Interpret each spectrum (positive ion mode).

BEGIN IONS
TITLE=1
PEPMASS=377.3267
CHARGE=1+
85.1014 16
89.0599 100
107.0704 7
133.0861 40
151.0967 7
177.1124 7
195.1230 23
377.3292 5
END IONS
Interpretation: Ion formula C21H45O5+; adduct and structure open. (p = 1.00). Retention time: 11.1 min.
Annotated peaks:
m/z 377.3292 precursor
m/z 195.1230 C8H19O5+
m/z 151.0967 C6H15O4+
m/z 107.0704 C4H11O3+
m/z 85.1014 C6H13+

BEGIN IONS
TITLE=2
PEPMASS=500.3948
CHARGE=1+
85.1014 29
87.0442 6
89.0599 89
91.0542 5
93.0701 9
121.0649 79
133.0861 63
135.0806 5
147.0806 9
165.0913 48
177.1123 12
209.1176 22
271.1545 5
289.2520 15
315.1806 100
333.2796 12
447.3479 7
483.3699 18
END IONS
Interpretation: Likely formula C28H50O6 ([M+NH4]+, ion C28H54NO6+). (p = 0.99). Retention time: 11.1 min.
Annotated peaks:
m/z 483.3699 C28H51O6+ (NH3 lost)
m/z 447.3479 C28H47O4+ (2 H2O + NH3 lost)
m/z 315.1806 C16H27O6+
m/z 271.1545 C14H23O5+
m/z 209.1176 C12H17O3+
m/z 165.0913 C10H13O2+
m/z 147.0806 C10H11O+
m/z 135.0806 C9H11O+
m/z 121.0649 C8H9O+
m/z 93.0701 C7H9+
m/z 91.0542 C7H7+
m/z 87.0442 C4H7O2+
m/z 85.1014 C6H13+

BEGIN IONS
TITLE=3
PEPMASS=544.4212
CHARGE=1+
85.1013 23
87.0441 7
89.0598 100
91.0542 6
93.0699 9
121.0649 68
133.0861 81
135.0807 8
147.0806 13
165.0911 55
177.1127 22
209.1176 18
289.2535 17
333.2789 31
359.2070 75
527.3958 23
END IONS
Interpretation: Likely formula C30H54O7 ([M+NH4]+, ion C30H58NO7+). Class: Benzene and substituted derivatives. (p = 0.96). Retention time: 11.2 min.
Annotated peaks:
m/z 527.3958 C30H55O7+ (NH3 lost)
m/z 359.2070 C18H31O7+
m/z 289.2535 C20H33O+
m/z 209.1176 C12H17O3+
m/z 165.0911 C10H13O2+
m/z 147.0806 C10H11O+
m/z 135.0807 C9H11O+
m/z 121.0649 C8H9O+
m/z 93.0699 C7H9+
m/z 91.0542 C7H7+
m/z 87.0441 C4H7O2+
m/z 85.1013 C6H13+

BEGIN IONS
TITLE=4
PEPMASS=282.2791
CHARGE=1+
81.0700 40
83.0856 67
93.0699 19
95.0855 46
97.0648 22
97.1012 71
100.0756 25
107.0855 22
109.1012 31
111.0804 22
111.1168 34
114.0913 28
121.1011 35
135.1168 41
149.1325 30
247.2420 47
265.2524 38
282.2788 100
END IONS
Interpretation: Ion formula C18H36NO+; adduct and structure open. Class: Fatty Acyls. (p = 1.00). Retention time: 11.2 min.
Annotated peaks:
m/z 282.2788 precursor
m/z 265.2524 C18H33O+ (NH3 lost)
m/z 247.2420 C18H31+ (H2O + NH3 lost)
m/z 149.1325 C11H17+
m/z 135.1168 C10H15+
m/z 121.1011 C9H13+
m/z 114.0913 C6H12NO+
m/z 111.1168 C8H15+
m/z 111.0804 C7H11O+
m/z 109.1012 C8H13+
m/z 107.0855 C8H11+
m/z 100.0756 C5H10NO+
m/z 97.1012 C7H13+
m/z 97.0648 C6H9O+
m/z 95.0855 C7H11+
m/z 93.0699 C7H9+
m/z 83.0856 C6H11+
m/z 81.0700 C6H9+

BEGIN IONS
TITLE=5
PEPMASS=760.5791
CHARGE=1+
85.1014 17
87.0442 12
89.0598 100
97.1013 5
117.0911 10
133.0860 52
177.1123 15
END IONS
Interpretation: Likely formula C38H78O13 ([M+NH4]+, ion C38H82NO13+). Class: Organooxygen compounds. (p = 0.97). Retention time: 11.2 min.
Structure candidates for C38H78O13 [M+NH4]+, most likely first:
0.30 CCCCCCCCCCCCCCOCCOCCOCCOCCOCCOCCOCCOCCOCCOCCOCCOCCO
0.70 not listed
Annotated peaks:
m/z 177.1123 C8H17O4+
m/z 133.0860 C6H13O3+
m/z 117.0911 C6H13O2+
m/z 97.1013 C7H13+
m/z 89.0598 C4H9O2+
m/z 87.0442 C4H7O2+
m/z 85.1014 C6H13+

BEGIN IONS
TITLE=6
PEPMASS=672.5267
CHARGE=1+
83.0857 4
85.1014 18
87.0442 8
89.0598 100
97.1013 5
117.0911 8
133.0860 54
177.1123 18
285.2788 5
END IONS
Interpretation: Likely formula C34H70O11 ([M+NH4]+, ion C34H74NO11+). (p = 0.98). Retention time: 11.3 min.
Structure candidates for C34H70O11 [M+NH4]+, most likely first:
0.50 CCCCCCCCCCCCCCOCCOCCOCCOCCOCCOCCOCCOCCOCCOCCO
0.50 not listed
Annotated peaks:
m/z 285.2788 C18H37O2+
m/z 177.1123 C8H17O4+
m/z 133.0860 C6H13O3+
m/z 117.0911 C6H13O2+
m/z 97.1013 C7H13+
m/z 89.0598 C4H9O2+
m/z 87.0442 C4H7O2+
m/z 85.1014 C6H13+
m/z 83.0857 C6H11+

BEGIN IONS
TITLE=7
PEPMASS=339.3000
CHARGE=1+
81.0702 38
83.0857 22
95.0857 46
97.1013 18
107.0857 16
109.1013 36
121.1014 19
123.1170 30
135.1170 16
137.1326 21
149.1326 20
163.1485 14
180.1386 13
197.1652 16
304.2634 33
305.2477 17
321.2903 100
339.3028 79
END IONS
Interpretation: Likely formula C20H38N2O2 ([M+H]+, ion C20H39N2O2+). (p = 0.87). Retention time: 11.3 min.
Annotated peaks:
m/z 339.3028 precursor
m/z 321.2903 C20H37N2O+ (H2O lost)
m/z 304.2634 C20H34NO+ (H2O + NH3 lost)
m/z 197.1652 C11H21N2O+
m/z 180.1386 C11H18NO+
m/z 163.1485 C12H19+
m/z 149.1326 C11H17+
m/z 137.1326 C10H17+
m/z 135.1170 C10H15+
m/z 123.1170 C9H15+
m/z 121.1014 C9H13+
m/z 109.1013 C8H13+
m/z 107.0857 C8H11+
m/z 97.1013 C7H13+
m/z 95.0857 C7H11+
m/z 83.0857 C6H11+
m/z 81.0702 C6H9+

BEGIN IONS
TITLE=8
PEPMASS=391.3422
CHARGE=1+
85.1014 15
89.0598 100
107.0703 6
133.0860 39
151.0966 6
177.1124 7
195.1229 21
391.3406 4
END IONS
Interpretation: Ion formula C22H47O5+; adduct and structure open. (p = 1.00). Retention time: 11.3 min.
Annotated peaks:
m/z 391.3406 precursor
m/z 195.1229 C8H19O5+
m/z 151.0966 C6H15O4+
m/z 107.0703 C4H11O3+
m/z 85.1014 C6H13+

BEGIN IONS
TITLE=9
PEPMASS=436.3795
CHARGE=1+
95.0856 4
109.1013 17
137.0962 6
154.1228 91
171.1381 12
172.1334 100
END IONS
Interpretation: Likely formula C27H49NO3 ([M+H]+, ion C27H50NO3+). (p = 0.93). Retention time: 11.4 min.
Annotated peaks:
m/z 172.1334 C9H18NO2+
m/z 171.1381 C10H19O2+
m/z 154.1228 C9H16NO+
m/z 137.0962 C9H13O+
m/z 109.1013 C8H13+
m/z 95.0856 C7H11+

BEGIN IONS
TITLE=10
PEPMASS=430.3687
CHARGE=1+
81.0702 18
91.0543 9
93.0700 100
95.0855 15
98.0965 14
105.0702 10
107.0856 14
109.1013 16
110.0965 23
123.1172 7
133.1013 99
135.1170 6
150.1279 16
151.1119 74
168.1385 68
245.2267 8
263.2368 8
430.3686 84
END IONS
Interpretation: Ion formula C28H48NO2+; adduct and structure open. (p = 1.00). Retention time: 11.4 min.
Annotated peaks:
m/z 430.3686 precursor
m/z 263.2368 C18H31O+
m/z 245.2267 C18H29+
m/z 168.1385 C10H18NO+
m/z 151.1119 C10H15O+
m/z 150.1279 C10H16N+
m/z 135.1170 C10H15+
m/z 133.1013 C10H13+
m/z 123.1172 C9H15+
m/z 110.0965 C7H12N+
m/z 109.1013 C8H13+
m/z 107.0856 C8H11+
m/z 105.0702 C8H9+
m/z 98.0965 C6H12N+
m/z 95.0855 C7H11+
m/z 93.0700 C7H9+
m/z 91.0543 C7H7+
m/z 81.0702 C6H9+

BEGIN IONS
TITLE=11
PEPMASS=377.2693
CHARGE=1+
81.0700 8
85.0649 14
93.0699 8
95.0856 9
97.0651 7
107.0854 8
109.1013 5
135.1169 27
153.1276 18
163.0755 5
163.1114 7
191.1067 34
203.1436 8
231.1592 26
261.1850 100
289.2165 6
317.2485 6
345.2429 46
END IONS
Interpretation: Ion formula C23H37O4+; adduct and structure open. (p = 0.99). Retention time: 11.5 min.
Annotated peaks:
m/z 345.2429 C22H33O3+ (CH4O lost)
m/z 317.2485 C21H33O2+ (C2H4O2 lost)
m/z 289.2165 C19H29O2+ (C4H8O2 lost)
m/z 261.1850 C17H25O2+
m/z 231.1592 C12H23O4+
m/z 203.1436 C14H19O+
m/z 191.1067 C12H15O2+
m/z 163.1114 C11H15O+
m/z 163.0755 C10H11O2+
m/z 153.1276 C10H17O+
m/z 135.1169 C10H15+
m/z 109.1013 C8H13+
m/z 107.0854 C8H11+
m/z 97.0651 C6H9O+
m/z 95.0856 C7H11+
m/z 93.0699 C7H9+
m/z 85.0649 C5H9O+
m/z 81.0700 C6H9+

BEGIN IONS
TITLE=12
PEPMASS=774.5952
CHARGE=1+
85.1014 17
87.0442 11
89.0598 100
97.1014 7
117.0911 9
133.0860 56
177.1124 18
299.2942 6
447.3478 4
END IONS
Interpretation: Likely formula C39H80O13 ([M+NH4]+, ion C39H84NO13+). (p = 0.99). Retention time: 11.5 min.
Structure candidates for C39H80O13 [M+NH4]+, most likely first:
0.49 CCCCCCCCCCCCCCCOCCOCCOCCOCCOCCOCCOCCOCCOCCOCCOCCOCCO
0.51 not listed
Annotated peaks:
m/z 299.2942 C19H39O2+
m/z 177.1124 C8H17O4+
m/z 133.0860 C6H13O3+
m/z 117.0911 C6H13O2+
m/z 97.1014 C7H13+
m/z 89.0598 C4H9O2+
m/z 87.0442 C4H7O2+
m/z 85.1014 C6H13+

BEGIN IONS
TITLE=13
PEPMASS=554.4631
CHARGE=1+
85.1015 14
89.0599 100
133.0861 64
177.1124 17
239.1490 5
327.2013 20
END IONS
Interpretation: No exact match. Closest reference: Polidocanol, CCCCCCCCCCCCOCCOCCOCCOCCOCCOCCOCCOCCOCCO ([M+NH4]+ 600.4681), shifted by -46.0055 (-CH2O2). Ion C29H64NO8+, neutral C29H60O8. The formula is firmer than the structure. Retention time: 11.5 min.
Annotated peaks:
m/z 327.2013 C14H31O8+
m/z 239.1490 C10H23O6+
m/z 85.1015 C6H13+

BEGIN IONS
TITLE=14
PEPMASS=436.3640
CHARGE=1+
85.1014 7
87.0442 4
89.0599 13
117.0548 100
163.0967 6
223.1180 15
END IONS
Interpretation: Likely formula C23H46O6 ([M+NH4]+, ion C23H50NO6+). (p = 0.99). Retention time: 11.5 min.
Structure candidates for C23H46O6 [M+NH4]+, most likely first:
0.20 CCCCCCCCCCCCCCOCCOCCOCCOCC(=O)OC (in silico)
0.80 not listed
Annotated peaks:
m/z 223.1180 C9H19O6+
m/z 163.0967 C7H15O4+
m/z 117.0548 C5H9O3+
m/z 87.0442 C4H7O2+
m/z 85.1014 C6H13+

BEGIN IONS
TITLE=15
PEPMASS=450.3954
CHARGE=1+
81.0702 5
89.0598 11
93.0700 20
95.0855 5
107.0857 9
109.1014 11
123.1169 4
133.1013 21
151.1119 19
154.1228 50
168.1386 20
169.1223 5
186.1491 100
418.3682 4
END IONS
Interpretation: Likely formula C28H51NO3 ([M+H]+, ion C28H52NO3+). (p = 0.71). Retention time: 11.6 min.
Annotated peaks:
m/z 418.3682 C27H48NO2+ (CH4O lost)
m/z 186.1491 C10H20NO2+
m/z 169.1223 C10H17O2+
m/z 168.1386 C10H18NO+
m/z 154.1228 C9H16NO+
m/z 151.1119 C10H15O+
m/z 133.1013 C10H13+
m/z 123.1169 C9H15+
m/z 109.1014 C8H13+
m/z 107.0857 C8H11+
m/z 95.0855 C7H11+
m/z 93.0700 C7H9+
m/z 81.0702 C6H9+

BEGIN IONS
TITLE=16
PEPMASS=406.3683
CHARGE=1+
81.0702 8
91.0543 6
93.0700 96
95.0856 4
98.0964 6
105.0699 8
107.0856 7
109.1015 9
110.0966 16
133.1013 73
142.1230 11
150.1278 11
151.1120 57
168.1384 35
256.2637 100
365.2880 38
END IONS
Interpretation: Ion formula C26H48NO2+; adduct and structure open. (p = 0.96). Retention time: 11.7 min.
Annotated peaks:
m/z 256.2637 C16H34NO+
m/z 168.1384 C10H18NO+
m/z 151.1120 C10H15O+
m/z 150.1278 C10H16N+
m/z 142.1230 C8H16NO+
m/z 133.1013 C10H13+
m/z 110.0966 C7H12N+
m/z 109.1015 C8H13+
m/z 107.0856 C8H11+
m/z 105.0699 C8H9+
m/z 98.0964 C6H12N+
m/z 95.0856 C7H11+
m/z 93.0700 C7H9+
m/z 91.0543 C7H7+
m/z 81.0702 C6H9+

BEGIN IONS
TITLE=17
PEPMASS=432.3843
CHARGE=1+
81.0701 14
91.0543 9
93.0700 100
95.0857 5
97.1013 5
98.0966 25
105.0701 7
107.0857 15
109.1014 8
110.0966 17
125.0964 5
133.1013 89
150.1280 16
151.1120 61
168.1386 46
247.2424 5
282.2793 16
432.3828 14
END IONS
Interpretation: Likely formula C28H49NO2 ([M+H]+, ion C28H50NO2+). (p = 0.77). Retention time: 11.7 min.
Annotated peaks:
m/z 432.3828 precursor
m/z 282.2793 C18H36NO+
m/z 247.2424 C18H31+
m/z 168.1386 C10H18NO+
m/z 151.1120 C10H15O+
m/z 150.1280 C10H16N+
m/z 133.1013 C10H13+
m/z 125.0964 C8H13O+
m/z 110.0966 C7H12N+
m/z 109.1014 C8H13+
m/z 107.0857 C8H11+
m/z 105.0701 C8H9+
m/z 98.0966 C6H12N+
m/z 97.1013 C7H13+
m/z 95.0857 C7H11+
m/z 93.0700 C7H9+
m/z 91.0543 C7H7+
m/z 81.0701 C6H9+

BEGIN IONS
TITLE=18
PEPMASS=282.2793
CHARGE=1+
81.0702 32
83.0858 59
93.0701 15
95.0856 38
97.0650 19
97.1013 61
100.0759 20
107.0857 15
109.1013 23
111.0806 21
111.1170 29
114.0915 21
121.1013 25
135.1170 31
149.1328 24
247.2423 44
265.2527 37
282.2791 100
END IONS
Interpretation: Ion formula C18H36NO+; adduct and structure open. Class: Fatty Acyls. (p = 1.00). Retention time: 11.7 min.
Annotated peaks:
m/z 282.2791 precursor
m/z 265.2527 C18H33O+ (NH3 lost)
m/z 247.2423 C18H31+ (H2O + NH3 lost)
m/z 149.1328 C11H17+
m/z 135.1170 C10H15+
m/z 121.1013 C9H13+
m/z 114.0915 C6H12NO+
m/z 111.1170 C8H15+
m/z 111.0806 C7H11O+
m/z 109.1013 C8H13+
m/z 107.0857 C8H11+
m/z 100.0759 C5H10NO+
m/z 97.1013 C7H13+
m/z 97.0650 C6H9O+
m/z 95.0856 C7H11+
m/z 93.0701 C7H9+
m/z 83.0858 C6H11+
m/z 81.0702 C6H9+

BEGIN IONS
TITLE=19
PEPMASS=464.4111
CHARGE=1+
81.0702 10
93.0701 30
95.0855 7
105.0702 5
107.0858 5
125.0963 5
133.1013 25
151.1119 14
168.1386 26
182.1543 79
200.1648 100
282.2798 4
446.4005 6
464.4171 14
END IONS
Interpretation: Ion formula C29H54NO3+; adduct and structure open. (p = 0.91). Retention time: 11.7 min.
Annotated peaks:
m/z 446.4005 C29H52NO2+ (H2O lost)
m/z 282.2798 C18H36NO+
m/z 200.1648 C11H22NO2+
m/z 182.1543 C11H20NO+
m/z 168.1386 C10H18NO+
m/z 151.1119 C10H15O+
m/z 133.1013 C10H13+
m/z 125.0963 C8H13O+
m/z 107.0858 C8H11+
m/z 105.0702 C8H9+
m/z 95.0855 C7H11+
m/z 93.0701 C7H9+
m/z 81.0702 C6H9+

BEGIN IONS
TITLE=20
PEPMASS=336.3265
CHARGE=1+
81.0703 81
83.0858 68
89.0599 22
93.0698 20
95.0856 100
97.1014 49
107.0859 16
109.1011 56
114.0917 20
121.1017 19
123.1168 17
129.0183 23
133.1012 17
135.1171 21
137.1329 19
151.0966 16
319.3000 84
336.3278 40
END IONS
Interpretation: Likely formula C22H41NO ([M+H]+, ion C22H42NO+). (p = 0.92). Retention time: 11.8 min.
Annotated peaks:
m/z 336.3278 precursor
m/z 319.3000 C22H39O+ (NH3 lost)
m/z 137.1329 C10H17+
m/z 135.1171 C10H15+
m/z 133.1012 C10H13+
m/z 123.1168 C9H15+
m/z 121.1017 C9H13+
m/z 114.0917 C6H12NO+
m/z 109.1011 C8H13+
m/z 107.0859 C8H11+
m/z 97.1014 C7H13+
m/z 95.0856 C7H11+
m/z 93.0698 C7H9+
m/z 83.0858 C6H11+
m/z 81.0703 C6H9+

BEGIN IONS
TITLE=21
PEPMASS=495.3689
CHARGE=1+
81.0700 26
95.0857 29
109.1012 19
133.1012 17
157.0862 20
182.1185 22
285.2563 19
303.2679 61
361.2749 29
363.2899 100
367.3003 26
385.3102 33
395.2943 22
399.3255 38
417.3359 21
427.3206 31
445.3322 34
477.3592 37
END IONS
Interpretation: Likely formula C29H50O6 ([M+H]+, ion C29H51O6+). (p = 0.95). Retention time: 11.9 min.
Annotated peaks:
m/z 477.3592 C29H49O5+ (H2O lost)
m/z 445.3322 C28H45O4+ (CH6O2 lost)
m/z 427.3206 C28H43O3+ (CH8O3 lost)
m/z 417.3359 C27H45O3+ (C2H6O3 lost)
m/z 399.3255 C27H43O2+ (C2H8O4 lost)
m/z 395.2943 C27H39O2+
m/z 385.3102 C26H41O2+
m/z 367.3003 C26H39O+
m/z 363.2899 C23H39O3+
m/z 361.2749 C23H37O3+
m/z 303.2679 C21H35O+
m/z 157.0862 C8H13O3+
m/z 133.1012 C10H13+
m/z 109.1012 C8H13+
m/z 95.0857 C7H11+
m/z 81.0700 C6H9+

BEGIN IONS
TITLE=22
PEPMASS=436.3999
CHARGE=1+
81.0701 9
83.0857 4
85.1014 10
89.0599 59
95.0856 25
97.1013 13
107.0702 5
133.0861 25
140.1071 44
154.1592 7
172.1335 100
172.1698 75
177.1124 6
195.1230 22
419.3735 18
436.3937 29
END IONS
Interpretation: Ion formula C24H54NO5+; adduct and structure open. Class: Organooxygen compounds. (p = 0.99). Retention time: 11.9 min.
Annotated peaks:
m/z 419.3735 C24H51O5+ (NH3 lost)
m/z 195.1230 C8H19O5+
m/z 172.1698 C10H22NO+
m/z 172.1335 C9H18NO2+
m/z 154.1592 C10H20N+
m/z 107.0702 C4H11O3+
m/z 97.1013 C7H13+
m/z 95.0856 C7H11+
m/z 85.1014 C6H13+
m/z 83.0857 C6H11+
m/z 81.0701 C6H9+

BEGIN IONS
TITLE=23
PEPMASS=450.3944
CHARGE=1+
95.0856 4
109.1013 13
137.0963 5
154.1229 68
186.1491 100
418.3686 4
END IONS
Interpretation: Likely formula C28H51NO3 ([M+H]+, ion C28H52NO3+). (p = 0.99). Retention time: 12.0 min.
Structure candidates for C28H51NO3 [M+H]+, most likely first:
0.15 CCCCCCCCC=CCCCCCCCC(=O)NCC1(CC(=O)OC)CCCCC1 (in silico)
0.85 not listed
Annotated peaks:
m/z 418.3686 C27H48NO2+ (CH4O lost)
m/z 186.1491 C10H20NO2+
m/z 154.1229 C9H16NO+
m/z 137.0963 C9H13O+
m/z 109.1013 C8H13+
m/z 95.0856 C7H11+

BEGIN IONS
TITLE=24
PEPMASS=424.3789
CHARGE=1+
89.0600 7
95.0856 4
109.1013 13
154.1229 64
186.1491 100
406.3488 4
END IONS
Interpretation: Likely formula C26H49NO3 ([M+H]+, ion C26H50NO3+). (p = 0.99). Retention time: 12.0 min.
Annotated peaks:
m/z 186.1491 C10H20NO2+
m/z 154.1229 C9H16NO+
m/z 109.1013 C8H13+
m/z 95.0856 C7H11+

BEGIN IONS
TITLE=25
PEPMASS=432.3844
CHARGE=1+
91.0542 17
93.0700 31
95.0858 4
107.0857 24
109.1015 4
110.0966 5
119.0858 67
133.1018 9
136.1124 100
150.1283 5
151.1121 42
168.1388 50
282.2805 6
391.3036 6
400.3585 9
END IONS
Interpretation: Likely formula C28H49NO2 ([M+H]+, ion C28H50NO2+). (p = 0.73). Retention time: 12.2 min.
Annotated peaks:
m/z 400.3585 C27H46NO+ (CH4O lost)
m/z 168.1388 C10H18NO+
m/z 151.1121 C10H15O+
m/z 150.1283 C10H16N+
m/z 136.1124 C9H14N+
m/z 133.1018 C10H13+
m/z 119.0858 C9H11+
m/z 110.0966 C7H12N+
m/z 109.1015 C8H13+
m/z 107.0857 C8H11+
m/z 95.0858 C7H11+
m/z 93.0700 C7H9+
m/z 91.0542 C7H7+

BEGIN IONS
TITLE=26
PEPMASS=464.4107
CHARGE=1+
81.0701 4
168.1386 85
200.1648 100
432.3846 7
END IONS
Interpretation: Ion formula C29H54NO3+; adduct and structure open. (p = 0.98). Retention time: 12.2 min.
Annotated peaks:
m/z 432.3846 C28H50NO2+ (CH4O lost)
m/z 200.1648 C11H22NO2+
m/z 168.1386 C10H18NO+
m/z 81.0701 C6H9+

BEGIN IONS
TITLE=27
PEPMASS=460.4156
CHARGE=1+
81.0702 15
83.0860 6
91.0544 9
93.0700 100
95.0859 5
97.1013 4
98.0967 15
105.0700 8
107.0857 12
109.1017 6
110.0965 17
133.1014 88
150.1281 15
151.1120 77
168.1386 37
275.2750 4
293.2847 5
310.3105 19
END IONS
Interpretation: Ion formula C30H54NO2+; adduct and structure open. (p = 0.97). Retention time: 12.3 min.
Annotated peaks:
m/z 310.3105 C20H40NO+
m/z 293.2847 C20H37O+
m/z 168.1386 C10H18NO+
m/z 151.1120 C10H15O+
m/z 150.1281 C10H16N+
m/z 133.1014 C10H13+
m/z 110.0965 C7H12N+
m/z 109.1017 C8H13+
m/z 107.0857 C8H11+
m/z 105.0700 C8H9+
m/z 98.0967 C6H12N+
m/z 97.1013 C7H13+
m/z 95.0859 C7H11+
m/z 93.0700 C7H9+
m/z 91.0544 C7H7+
m/z 83.0860 C6H11+
m/z 81.0702 C6H9+

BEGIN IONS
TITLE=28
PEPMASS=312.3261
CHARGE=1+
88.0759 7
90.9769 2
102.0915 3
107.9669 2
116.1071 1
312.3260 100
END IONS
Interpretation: Likely formula C20H41NO ([M+H]+, ion C20H42NO+). (p = 0.98). Retention time: 12.4 min.
Structure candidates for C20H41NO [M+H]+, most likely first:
0.22 Icosanamide, CCCCCCCCCCCCCCCCCCCC(N)=O
0.04 N-octadecylacetamide, CCCCCCCCCCCCCCCCCCNC(C)=O
0.74 not listed
Annotated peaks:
m/z 312.3260 precursor
m/z 116.1071 C6H14NO+
m/z 102.0915 C5H12NO+
m/z 88.0759 C4H10NO+

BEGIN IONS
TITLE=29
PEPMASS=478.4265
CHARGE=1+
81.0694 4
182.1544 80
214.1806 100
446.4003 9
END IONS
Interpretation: Likely formula C30H55NO3 ([M+H]+, ion C30H56NO3+). (p = 0.95). Retention time: 12.5 min.
Annotated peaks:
m/z 446.4003 C29H52NO2+ (CH4O lost)
m/z 214.1806 C12H24NO2+
m/z 182.1544 C11H20NO+
m/z 81.0694 C6H9+

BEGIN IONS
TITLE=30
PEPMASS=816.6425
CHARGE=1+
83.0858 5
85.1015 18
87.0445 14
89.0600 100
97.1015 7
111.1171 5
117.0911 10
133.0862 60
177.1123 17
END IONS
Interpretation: Likely formula C42H86O13 ([M+NH4]+, ion C42H90NO13+). Class: Organooxygen compounds. (p = 0.97). Retention time: 12.5 min.
Structure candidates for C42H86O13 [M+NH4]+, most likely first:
0.30 CCCCCCCCCCCCCCCCCCOCCOCCOCCOCCOCCOCCOCCOCCOCCOCCOCCOCCO
0.70 not listed
Annotated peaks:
m/z 177.1123 C8H17O4+
m/z 133.0862 C6H13O3+
m/z 117.0911 C6H13O2+
m/z 111.1171 C8H15+
m/z 97.1015 C7H13+
m/z 89.0600 C4H9O2+
m/z 87.0445 C4H7O2+
m/z 85.1015 C6H13+
m/z 83.0858 C6H11+

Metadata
Source given for the study: environmental samples
Mass spectrometer: Q Exactive
Study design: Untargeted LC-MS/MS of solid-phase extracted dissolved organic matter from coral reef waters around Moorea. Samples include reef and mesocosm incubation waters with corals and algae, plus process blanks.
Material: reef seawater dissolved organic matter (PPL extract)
Extract: solid-phase extraction (PPL)
Setting: coral reef, Moorea
Dataset: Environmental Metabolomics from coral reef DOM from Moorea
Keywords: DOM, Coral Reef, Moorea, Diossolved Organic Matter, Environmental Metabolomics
